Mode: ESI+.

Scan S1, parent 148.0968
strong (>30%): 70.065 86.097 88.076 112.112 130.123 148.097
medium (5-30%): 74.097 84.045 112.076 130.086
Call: Ion formula C6H14NO3+; adduct and structure open. Likely class: Carboxylic acids and derivatives. Eluted at 2.0 min.
Peaks: 70.065: C4H8N+ (C2H6O3 lost); 74.097: C4H12N+ (C2H2O3 lost); 84.045: C4H6NO+ (C2H8O2 lost); 86.097: C5H12N+ (CH2O3 lost); 88.076: C4H10NO+ (C2H4O2 lost); 112.076: C6H10NO+ (2 H2O lost); 130.086: C6H12NO2+ (H2O lost); 148.097: precursor

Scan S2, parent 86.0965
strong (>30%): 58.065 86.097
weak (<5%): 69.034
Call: Likely formula C5H11N ([M+H]+, ion C5H12N+). Likely class: Organonitrogen compounds. Eluted at 2.1 min.
Peaks: 58.065: C3H8N+ (C2H4 lost); 86.097: precursor
Ranked candidates for C5H11N [M+H]+: 2-ethyl-2-methylaziridine, CCC1(C)CN1 (0.08); N-ethylcyclopropanamine, CCNC1CC1 (0.06); 2-ethyl-3-methylaziridine, CCC1NC1C (0.05); none of these (0.81)

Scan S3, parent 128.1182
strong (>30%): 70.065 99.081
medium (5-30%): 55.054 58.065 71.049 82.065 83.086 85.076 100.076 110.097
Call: Ion formula C6H14N3+; adduct and structure open. Eluted at 2.2 min.
Peaks: 55.054: C4H7+ (C2H7N3 lost); 58.065: C3H8N+ (C3H6N2 lost); 70.065: C4H8N+ (C2H6N2 lost); 82.065: C5H8N+ (CH6N2 lost); 85.076: C4H9N2+ (C2H5N lost)

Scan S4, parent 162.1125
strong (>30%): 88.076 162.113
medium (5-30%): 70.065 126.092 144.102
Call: Ion formula C7H16NO3+; adduct and structure open. Likely class: Carboxylic acids and derivatives. Eluted at 2.2 min.
Peaks: 70.065: C4H8N+ (C3H8O3 lost); 88.076: C4H10NO+ (C3H6O2 lost); 126.092: C7H12NO+ (2 H2O lost); 144.102: C7H14NO2+ (H2O lost); 162.113: precursor

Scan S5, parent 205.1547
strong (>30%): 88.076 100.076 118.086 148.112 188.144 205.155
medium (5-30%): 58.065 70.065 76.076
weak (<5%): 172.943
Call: Likely formula C9H20N2O3 ([M+H]+, ion C9H21N2O3+). Likely class: Carboxylic acids and derivatives. Eluted at 2.2 min.
Peaks: 58.065: C3H8N+ (C6H13NO3 lost); 70.065: C4H8N+ (C5H13NO3 lost); 76.076: C3H10NO+ (C6H11NO2 lost); 88.076: C4H10NO+ (C5H11NO2 lost); 100.076: C5H10NO+ (C4H11NO2 lost); 118.086: C5H12NO2+ (C4H9NO lost); 205.155: precursor

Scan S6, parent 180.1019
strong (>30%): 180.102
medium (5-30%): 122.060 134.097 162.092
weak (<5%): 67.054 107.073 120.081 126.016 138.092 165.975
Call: Likely formula C10H13NO2 ([M+H]+, ion C10H14NO2+). Eluted at 2.4 min.
Peaks: 67.054: C5H7+ (C5H7NO2 lost); 107.073: C7H9N+•; 120.081: C8H10N+ (C2H4O2 lost); 122.060: C7H8NO+ (C3H6O lost); 134.097: C9H12N+ (CH2O2 lost); 138.092: C8H12NO+ (C2H2O lost); 162.092: C10H12NO+ (H2O lost); 180.102: precursor

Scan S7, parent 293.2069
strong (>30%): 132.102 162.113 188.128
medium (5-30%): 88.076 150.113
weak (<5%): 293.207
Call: Best formula C13H28N2O5 as [M+H]+; not identified further. Eluted at 2.4 min.
Peaks: 88.076: C4H10NO+; 132.102: C6H14NO2+ (C7H15NO3 lost); 150.113: C6H16NO3+ (C7H13NO2 lost); 162.113: C7H16NO3+ (C6H13NO2 lost); 188.128: C9H18NO3+ (C4H11NO2 lost); 293.207: precursor

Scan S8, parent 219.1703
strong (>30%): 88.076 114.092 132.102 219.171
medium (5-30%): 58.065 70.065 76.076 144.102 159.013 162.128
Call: Likely formula C10H22N2O3 ([M+H]+, ion C10H23N2O3+). Likely class: Carboxylic acids and derivatives. Eluted at 2.4 min.
Peaks: 58.065: C3H8N+ (C7H15NO3 lost); 70.065: C4H8N+ (C6H15NO3 lost); 76.076: C3H10NO+ (C7H13NO2 lost); 88.076: C4H10NO+ (C6H13NO2 lost); 114.092: C6H12NO+ (C4H11NO2 lost); 132.102: C6H14NO2+ (C4H9NO lost); 144.102: C7H14NO2+ (C3H9NO lost); 219.171: precursor

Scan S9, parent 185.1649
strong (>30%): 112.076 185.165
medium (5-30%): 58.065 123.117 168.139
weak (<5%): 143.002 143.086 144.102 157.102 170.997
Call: Ion formula C10H21N2O+; adduct and structure open. Eluted at 2.4 min.
Peaks: 58.065: C3H8N+ (C7H13NO lost); 112.076: C6H10NO+ (C4H11N lost); 123.117: C9H15+ (CH6N2O lost); 168.139: C10H18NO+ (NH3 lost); 185.165: precursor

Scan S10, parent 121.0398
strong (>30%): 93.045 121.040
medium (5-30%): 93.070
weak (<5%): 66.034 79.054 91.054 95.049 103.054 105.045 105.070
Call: Ion formula C6H5N2O+; adduct and structure open. Eluted at 2.5 min.
Peaks: 66.034: C4H4N+ (C2HNO lost); 93.045: C5H5N2+ (CO lost); 121.040: precursor
Ranked candidates for C6H6N2O2 [M+H-H2O]+: Urocanic acid, O=C(O)C=Cc1cnc[nH]1 (0.30); none of these (0.70)

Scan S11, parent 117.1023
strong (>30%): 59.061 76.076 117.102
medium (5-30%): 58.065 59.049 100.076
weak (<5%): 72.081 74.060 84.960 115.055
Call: Ion formula C5H13N2O+; adduct and structure open. Eluted at 2.5 min.
Peaks: 58.065: C3H8N+ (C2H5NO lost); 59.049: C3H7O+ (C2H6N2 lost); 59.061: C2H7N2+ (C3H6O lost); 72.081: C4H10N+ (CH3NO lost); 74.060: C3H8NO+ (C2H5N lost); 76.076: C3H10NO+ (C2H3N lost); 100.076: C5H10NO+ (NH3 lost); 117.102: precursor

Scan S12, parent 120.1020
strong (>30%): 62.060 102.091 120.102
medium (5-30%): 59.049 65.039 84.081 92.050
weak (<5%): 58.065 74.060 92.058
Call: Likely formula C5H13NO2 ([M+H]+, ion C5H14NO2+). Likely class: Organonitrogen compounds. Eluted at 2.5 min.
Peaks: 58.065: C3H8N+ (C2H6O2 lost); 59.049: C3H7O+ (C2H7NO lost); 62.060: C2H8NO+ (C3H6O lost); 74.060: C3H8NO+ (C2H6O lost); 84.081: C5H10N+ (2 H2O lost); 102.091: C5H12NO+ (H2O lost); 120.102: precursor
Ranked candidates for C5H13NO2 [M+H]+: 2-(2-hydroxyethylamino)propan-1-ol, CC(CO)NCCO (0.41); 1-(2-hydroxyethylamino)propan-1-ol, CCC(O)NCCO (0.03); none of these (0.56)

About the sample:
Instrument: Q Exactive HF
Setting: river, Luxembourg monitoring
Method: LC-HRMS Q Exactive HF, positive mode
Material: river surface water
Extract: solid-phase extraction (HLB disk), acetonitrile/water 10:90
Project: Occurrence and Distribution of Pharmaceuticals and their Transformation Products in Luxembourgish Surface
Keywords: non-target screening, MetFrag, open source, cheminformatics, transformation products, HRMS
